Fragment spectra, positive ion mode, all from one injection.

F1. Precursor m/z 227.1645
strong (>30%): 109.1013 [C8H13+] 151.1120 [C10H15O+ loss of C3H8O2] 123.0806 [C8H11O+] 209.1533 [C13H21O2+ loss of H2O] 127.1119 [C8H15O+] 125.0963
medium (5-30%): 191.1432 [C13H19O+ loss of 2 H2O] 133.1013 [C10H13+ loss of C3H10O3] 99.0442 [C5H7O2+] 149.1328 [C11H17+ loss of C2H6O3]
ID: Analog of 7-methylidene-10-oxo-4-propan-2-ylundec-5-enoic acid (C=C(C=CC(CCC(=O)O)C(C)C)CCC(C)=O); mass difference -26.0157, -C2H2. So [M+H]+ of C13H22O3. The formula is firmer than the structure. tR 298 s.

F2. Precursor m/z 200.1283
strong (>30%): 102.0551 [C4H8NO2+ loss of C6H10O] 99.0806 [C6H11O+]
medium (5-30%): 182.1176 [C10H16NO2+ loss of H2O]
weak (<5%): 140.0794
ID: The ion is C10H18NO3+. Confidence 1.00. tR 315 s.

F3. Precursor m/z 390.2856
strong (>30%): 85.0286 [C4H5O2+] 390.2852 [C20H40NO6+ (precursor)]
medium (5-30%): 145.0497 [C6H9O4+] 95.0857 [C7H11+] 144.1021 [C7H14NO2+] 151.1483 [C11H19+]
weak (<5%): 169.1589 [C11H21O+] 109.1014 81.0701 204.1234
ID: [M+H]+ of CAR 13:0;O2, C20H39NO6 (rule-based lipid annotation). The places of the oxygens and of any double bond are not determined. tR 316 s.

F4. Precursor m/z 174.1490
strong (>30%): 156.1386 [C9H18NO+ loss of H2O]
medium (5-30%): 114.0916 [C6H12NO+ loss of C3H8O] 174.1491 [C9H20NO2+ (precursor)] 102.0915 [C5H12NO+ loss of C4H8O] 146.1542 [C8H20NO+ loss of CO]
weak (<5%): 128.1436
ID: Likely formula C9H19NO2 ([M+H]+, ion C9H20NO2+). Confidence 0.90. tR 293 s.

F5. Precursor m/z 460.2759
strong (>30%): 117.0548 [C5H9O3+] 89.0599 [C4H9O2+] 133.0861 [C6H13O3+]
medium (5-30%): 161.0813 [C7H13O4+] 425.1417 407.1332 379.1393 177.1125 [C8H17O4+] 361.1283 407.1724
ID: Likely formula C19H38O11 ([M+NH4]+, ion C19H42NO11+). Likely class: Carboxylic acids and derivatives. Confidence 0.99. tR 275 s.
Possible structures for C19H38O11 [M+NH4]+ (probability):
COC(=O)COCCOCCOCCOCCOCCOCCOCCOCCO: 0.23
O=C(O)CCOCCOCCOCCOCCOCCOCCOCCOCCO: 0.07
something else: 0.70

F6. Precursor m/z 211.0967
strong (>30%): 147.0806 [C10H11O+ loss of CH2O2 + H2O] 165.0912 [C10H13O2+ loss of CH2O2]
medium (5-30%): 119.0857 [C9H11+ loss of C2H4O4] 137.0599 [C8H9O2+ loss of C3H6O2] 109.1013 [C8H13+]
weak (<5%): 91.0543 [C7H7+] 211.0960 [C11H15O4+ (precursor)] 193.0860 [C11H13O3+ loss of H2O] 137.0962 [C9H13O+ loss of C2H2O3]
ID: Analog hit: Hydroxyphenyllactic acid | O=C(O)C(O)Cc1ccc(O)cc1 | [M+H]+ | delta +28.0313 | +C2H4. That gives C11H14O4 ([M+H]+). The link is tentative. tR 257 s.

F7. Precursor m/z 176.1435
strong (>30%): 94.0653 [C6H8N+ loss of C6H10]
medium (5-30%): 83.0857 [C6H11+ loss of C6H7N] 176.1435 [C12H18N+ (precursor)]
ID: The ion is C12H18N+. Confidence 1.00. tR 302 s.

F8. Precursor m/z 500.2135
strong (>30%): 465.1766 [C23H29O10+ loss of H2O + NH3] 447.1589 401.1571 419.1742 387.1432 429.1458 405.1547 [C21H25O8+ loss of C2H9NO3] 355.1549 [C21H23O5+] 109.0648 [C7H9O+] 123.0807 [C8H11O+]
ID: The ion is C23H34NO11+. Confidence 0.99. tR 324 s.

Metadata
Source given for the study: environmental samples
MS platform: Q Exactive
Study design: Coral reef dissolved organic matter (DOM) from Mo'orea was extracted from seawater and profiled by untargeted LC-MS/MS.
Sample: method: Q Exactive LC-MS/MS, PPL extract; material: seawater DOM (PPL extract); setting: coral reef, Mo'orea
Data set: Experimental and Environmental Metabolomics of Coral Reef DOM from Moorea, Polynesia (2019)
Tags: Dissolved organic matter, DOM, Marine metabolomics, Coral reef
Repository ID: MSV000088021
